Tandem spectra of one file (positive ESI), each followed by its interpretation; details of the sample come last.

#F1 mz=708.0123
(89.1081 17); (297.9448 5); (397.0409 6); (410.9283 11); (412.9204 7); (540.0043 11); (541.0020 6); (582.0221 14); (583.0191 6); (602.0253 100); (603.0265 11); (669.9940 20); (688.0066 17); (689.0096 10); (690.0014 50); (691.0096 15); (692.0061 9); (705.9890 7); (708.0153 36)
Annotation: Formula only (level 4): C21H12F3N7O16S, [M+H]+. Retention time: 13 s.
Assigned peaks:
  688.0066 C21H12F2N7O16S+
  690.0014 C21H11F3N7O15S+
  691.0096 C21H12F3N7O15S+•
  708.0153 C21H13F3N7O16S+ precursor

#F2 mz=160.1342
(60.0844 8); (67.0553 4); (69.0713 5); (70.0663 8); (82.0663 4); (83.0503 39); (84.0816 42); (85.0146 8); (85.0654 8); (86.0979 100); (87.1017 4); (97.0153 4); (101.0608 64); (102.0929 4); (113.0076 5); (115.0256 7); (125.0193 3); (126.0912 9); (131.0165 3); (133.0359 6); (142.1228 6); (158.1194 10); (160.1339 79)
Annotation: The ion is C8H18NO2+. Estimated probability 1.00. Retention time: 15 s.
Assigned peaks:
  69.0713 C5H9+
  70.0663 C4H8N+
  82.0663 C5H8N+
  83.0503 C5H7O+
  84.0816 C5H10N+
  85.0654 C5H9O+
  86.0979 C5H12N+
  101.0608 C5H9O2+
  102.0929 C5H12NO+
  126.0912 C7H12NO+
  142.1228 C8H16NO+
  160.1339 C8H18NO2+ precursor

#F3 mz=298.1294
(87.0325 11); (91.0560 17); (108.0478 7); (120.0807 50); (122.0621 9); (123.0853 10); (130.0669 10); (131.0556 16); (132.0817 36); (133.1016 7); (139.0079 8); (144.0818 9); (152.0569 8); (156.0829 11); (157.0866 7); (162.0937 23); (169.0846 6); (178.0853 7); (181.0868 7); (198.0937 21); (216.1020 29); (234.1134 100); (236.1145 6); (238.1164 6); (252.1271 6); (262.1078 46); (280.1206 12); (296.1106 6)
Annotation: Likely formula C14H19NO6 ([M+H]+, ion C14H20NO6+). Estimated probability 0.94. Retention time: 37 s.
Assigned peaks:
  120.0807 C8H10N+
  130.0669 C9H8N+
  132.0817 C9H10N+
  133.1016 C10H13+
  144.0818 C10H10N+
  152.0569 C4H10NO5+
  157.0866 C8H13O3+
  181.0868 C10H13O3+
  198.0937 C13H12NO+
  234.1134 C13H16NO3+
  262.1078 C14H16NO4+
  280.1206 C14H18NO5+
Possible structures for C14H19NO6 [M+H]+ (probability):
  O=C(O)C(Cc1ccccc1)NCC1(O)OCC(O)C1O, p=0.28
  O=CC(NC(Cc1ccccc1)C(=O)O)C(O)C(O)CO (in silico), p=0.05
  O=C(O)C(Cc1ccccc1)N=CC(O)C(O)C(O)CO (in silico), p=0.03
  something else, p=0.64

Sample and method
Study organism: Homo sapiens
Mass spectrometer: maXis
Method: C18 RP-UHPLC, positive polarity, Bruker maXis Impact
Extract: ethanol
Study: CIAO C18-LC-MS/MS Positive Polarity
